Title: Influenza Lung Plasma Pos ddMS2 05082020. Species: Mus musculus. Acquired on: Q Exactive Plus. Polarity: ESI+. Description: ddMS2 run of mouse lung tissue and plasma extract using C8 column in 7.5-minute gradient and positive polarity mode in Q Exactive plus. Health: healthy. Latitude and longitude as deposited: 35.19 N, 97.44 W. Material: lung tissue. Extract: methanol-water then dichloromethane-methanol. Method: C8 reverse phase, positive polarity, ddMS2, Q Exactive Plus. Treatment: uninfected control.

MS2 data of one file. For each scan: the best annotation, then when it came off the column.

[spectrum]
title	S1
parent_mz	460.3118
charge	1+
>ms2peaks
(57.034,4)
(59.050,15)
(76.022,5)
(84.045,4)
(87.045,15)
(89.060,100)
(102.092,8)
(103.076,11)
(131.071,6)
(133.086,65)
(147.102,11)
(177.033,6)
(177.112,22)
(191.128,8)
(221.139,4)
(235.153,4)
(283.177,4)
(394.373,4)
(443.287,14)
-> Ion C20H46NO10+, likely [M+NH4]+ of C20H42O10; structure open. Estimated probability 0.97. Retention time: 2.36 min.
Possible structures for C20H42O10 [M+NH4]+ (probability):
- 9% CC(O)COC(C)COCCOCCOCCOCCOCCOCCOCCO (in silico)
- 6% CC(CO)OCC(C)OCCOCCOCCOCCOCCOCCOCCO (in silico)
- 85% other
Peaks:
- m/z 443.287 C20H43O10+ (NH3 lost)
- m/z 283.177 C12H27O7+
- m/z 221.139 C10H21O5+
- m/z 191.128 C9H19O4+
- m/z 177.112 C8H17O4+
- m/z 147.102 C7H15O3+
- m/z 133.086 C6H13O3+
- m/z 131.071 C6H11O3+
- m/z 103.076 C5H11O2+
- m/z 89.060 C4H9O2+
- m/z 87.045 C4H7O2+
- m/z 59.050 C3H7O+
- m/z 57.034 C3H5O+

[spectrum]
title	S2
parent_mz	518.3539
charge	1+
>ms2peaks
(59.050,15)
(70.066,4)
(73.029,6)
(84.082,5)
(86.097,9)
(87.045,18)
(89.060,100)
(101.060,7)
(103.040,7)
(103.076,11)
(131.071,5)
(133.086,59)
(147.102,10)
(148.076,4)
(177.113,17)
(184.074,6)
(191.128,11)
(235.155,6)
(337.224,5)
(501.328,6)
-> Ion C23H52NO11+, likely [M+NH4]+ of C23H48O11; structure open. Estimated probability 0.94. Retention time: 2.41 min.
Peaks:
- m/z 501.328 C23H49O11+ (NH3 lost)
- m/z 235.155 C11H23O5+
- m/z 191.128 C9H19O4+
- m/z 177.113 C8H17O4+
- m/z 147.102 C7H15O3+
- m/z 133.086 C6H13O3+
- m/z 131.071 C6H11O3+
- m/z 103.076 C5H11O2+
- m/z 103.040 C4H7O3+
- m/z 101.060 C5H9O2+
- m/z 89.060 C4H9O2+
- m/z 87.045 C4H7O2+
- m/z 73.029 C3H5O2+
- m/z 59.050 C3H7O+

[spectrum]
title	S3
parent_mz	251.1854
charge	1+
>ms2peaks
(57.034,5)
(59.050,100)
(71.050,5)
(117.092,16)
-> Ion C12H27O5+, likely [M+H]+ of C12H26O5; structure open. Estimated probability 0.81. Retention time: 2.37 min.
Possible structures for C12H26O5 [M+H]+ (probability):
- 32% Tetrapropylene glycol, CC(O)COC(C)COC(C)COC(C)CO
- 6% CC(O)COC(C)COCC(C)OCC(C)O
- 5% CC(O)COCC(C)OC(C)COCC(C)O
- 4% 3-[3-[3-(3-hydroxypropoxy)propoxy]propoxy]propan-1-ol, OCCCOCCCOCCCOCCCO
- 3% 1-[2-[2-(2-hydroxypropoxy)propoxy]propoxy]propan-2-ol, CC(O)COCC(C)OCC(C)OCC(C)O
- 50% other
Peaks:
- m/z 117.092 C6H13O2+
- m/z 71.050 C4H7O+
- m/z 59.050 C3H7O+
- m/z 57.034 C3H5O+

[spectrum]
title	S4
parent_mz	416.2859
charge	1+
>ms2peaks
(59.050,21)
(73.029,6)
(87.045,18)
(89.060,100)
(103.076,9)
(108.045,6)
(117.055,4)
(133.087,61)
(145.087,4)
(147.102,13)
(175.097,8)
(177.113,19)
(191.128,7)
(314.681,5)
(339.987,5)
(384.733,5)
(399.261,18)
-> Ion C18H42NO9+, likely [M+NH4]+ of C18H38O9; structure open. Estimated probability 0.97. Retention time: 2.34 min.
Possible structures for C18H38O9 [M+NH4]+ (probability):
- 13% CC(O)COC(C)COCCOCCOCCOCCOCCOCCO (in silico)
- 5% COCCOCCOCCOCCOCCOCCOCCOCCCO
- 5% COCCOCCOCCOCCOCCOCCOCCOCCOC
- 3% CC(CO)OCC(C)OCCOCCOCCOCCOCCOCCO (in silico)
- 74% other
Peaks:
- m/z 399.261 C18H39O9+ (NH3 lost)
- m/z 191.128 C9H19O4+
- m/z 177.113 C8H17O4+
- m/z 175.097 C8H15O4+
- m/z 147.102 C7H15O3+
- m/z 145.087 C7H13O3+
- m/z 133.087 C6H13O3+
- m/z 117.055 C5H9O3+
- m/z 103.076 C5H11O2+
- m/z 89.060 C4H9O2+
- m/z 87.045 C4H7O2+
- m/z 73.029 C3H5O2+
- m/z 59.050 C3H7O+

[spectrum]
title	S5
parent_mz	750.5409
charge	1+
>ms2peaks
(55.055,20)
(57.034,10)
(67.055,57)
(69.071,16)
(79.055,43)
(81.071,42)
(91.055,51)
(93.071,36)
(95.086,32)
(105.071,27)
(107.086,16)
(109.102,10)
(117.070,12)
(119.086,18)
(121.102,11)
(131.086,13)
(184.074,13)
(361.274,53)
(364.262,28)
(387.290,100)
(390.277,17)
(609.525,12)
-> The ion is C41H78NNaO7P+. This ion alone may not settle the call. Estimated probability 0.90. Retention time: 3.96 min.
Peaks:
- m/z 609.525 C39H70NaO3+
- m/z 131.086 C10H11+
- m/z 121.102 C9H13+
- m/z 119.086 C9H11+
- m/z 117.070 C9H9+
- m/z 109.102 C8H13+
- m/z 107.086 C8H11+
- m/z 105.071 C8H9+
- m/z 95.086 C7H11+
- m/z 93.071 C7H9+
- m/z 91.055 C7H7+
- m/z 81.071 C6H9+
- m/z 79.055 C6H7+
- m/z 69.071 C5H9+
- m/z 67.055 C5H7+
- m/z 57.034 C3H5O+
- m/z 55.055 C4H7+

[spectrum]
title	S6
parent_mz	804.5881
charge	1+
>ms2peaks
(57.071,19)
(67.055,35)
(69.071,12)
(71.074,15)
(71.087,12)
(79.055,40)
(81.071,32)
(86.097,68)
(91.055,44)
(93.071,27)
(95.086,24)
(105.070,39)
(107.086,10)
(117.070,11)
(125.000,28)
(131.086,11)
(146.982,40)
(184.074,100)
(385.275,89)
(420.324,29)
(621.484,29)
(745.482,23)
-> The ion is C47H83NO7P+. Estimated probability 0.99. Retention time: 4.50 min.
Peaks:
- m/z 184.074 C5H15NO4P+
- m/z 131.086 C10H11+
- m/z 125.000 C2H6O4P+
- m/z 117.070 C9H9+
- m/z 107.086 C8H11+
- m/z 105.070 C8H9+
- m/z 95.086 C7H11+
- m/z 93.071 C7H9+
- m/z 91.055 C7H7+
- m/z 86.097 C5H12N+
- m/z 81.071 C6H9+
- m/z 79.055 C6H7+
- m/z 71.087 C5H11+
- m/z 69.071 C5H9+
- m/z 67.055 C5H7+
- m/z 57.071 C4H9+

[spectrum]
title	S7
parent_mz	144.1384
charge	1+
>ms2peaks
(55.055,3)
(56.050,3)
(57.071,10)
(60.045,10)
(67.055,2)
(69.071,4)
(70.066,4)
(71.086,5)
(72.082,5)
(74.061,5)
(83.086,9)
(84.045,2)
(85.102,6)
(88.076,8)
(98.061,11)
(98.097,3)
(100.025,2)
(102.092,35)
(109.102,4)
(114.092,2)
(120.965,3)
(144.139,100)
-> Ion C8H18NO+, likely [M+H]+ of C8H17NO; structure open. Estimated probability 0.84. Retention time: 2.56 min.
Possible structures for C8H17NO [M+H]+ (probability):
- 11% Octanamide, CCCCCCCC(N)=O
- 89% other
Peaks:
- m/z 144.139 precursor
- m/z 114.092 C6H12NO+ (C2H6 lost)
- m/z 109.102 C8H13+ (H2O + NH3 lost)
- m/z 102.092 C5H12NO+ (C3H6 lost)
- m/z 98.097 C6H12N+ (C2H6O lost)
- m/z 88.076 C4H10NO+ (C4H8 lost)
- m/z 85.102 C6H13+ (C2H5NO lost)
- m/z 83.086 C6H11+ (C2H7NO lost)
- m/z 74.061 C3H8NO+ (C5H10 lost)
- m/z 72.082 C4H10N+ (C4H8O lost)
- m/z 71.086 C5H11+ (C3H7NO lost)
- m/z 70.066 C4H8N+ (C4H10O lost)
- m/z 69.071 C5H9+ (C3H9NO lost)
- m/z 67.055 C5H7+ (C3H11NO lost)
- m/z 60.045 C2H6NO+ (C6H12 lost)
- m/z 57.071 C4H9+ (C4H9NO lost)
- m/z 56.050 C3H6N+ (C5H12O lost)
- m/z 55.055 C4H7+ (C4H11NO lost)

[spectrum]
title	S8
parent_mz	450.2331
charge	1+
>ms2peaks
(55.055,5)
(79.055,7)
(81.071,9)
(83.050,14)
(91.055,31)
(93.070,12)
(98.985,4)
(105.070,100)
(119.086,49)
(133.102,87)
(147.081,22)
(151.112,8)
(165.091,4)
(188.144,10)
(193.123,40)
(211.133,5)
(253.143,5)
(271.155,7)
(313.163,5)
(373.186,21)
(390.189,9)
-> Ion C20H36NO10+, likely [M+NH4]+ of C20H32O10; structure open. Likely class: Carboxylic acids and derivatives. Estimated probability 0.93. Retention time: 2.78 min.
Possible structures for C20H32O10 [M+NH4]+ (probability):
- 8% 5,6,7,8-tetraacetyloxydodecanoic acid, CCCCC(OC(C)=O)C(OC(C)=O)C(OC(C)=O)C(CCCC(=O)O)OC(C)=O
- 4% CC(=O)OCCC(CC(CC(CC(C)OC(C)=O)OC(C)=O)OC(C)=O)OC(C)=O (in silico)
- 88% other
Peaks:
- m/z 373.186 C18H29O8+ (C2H7NO2 lost)
- m/z 271.155 C14H23O5+
- m/z 211.133 C12H19O3+
- m/z 193.123 C12H17O2+
- m/z 188.144 C13H18N+
- m/z 165.091 C10H13O2+
- m/z 151.112 C10H15O+
- m/z 147.081 C10H11O+
- m/z 133.102 C10H13+
- m/z 119.086 C9H11+
- m/z 105.070 C8H9+
- m/z 93.070 C7H9+
- m/z 91.055 C7H7+
- m/z 83.050 C5H7O+
- m/z 81.071 C6H9+
- m/z 79.055 C6H7+
- m/z 55.055 C4H7+
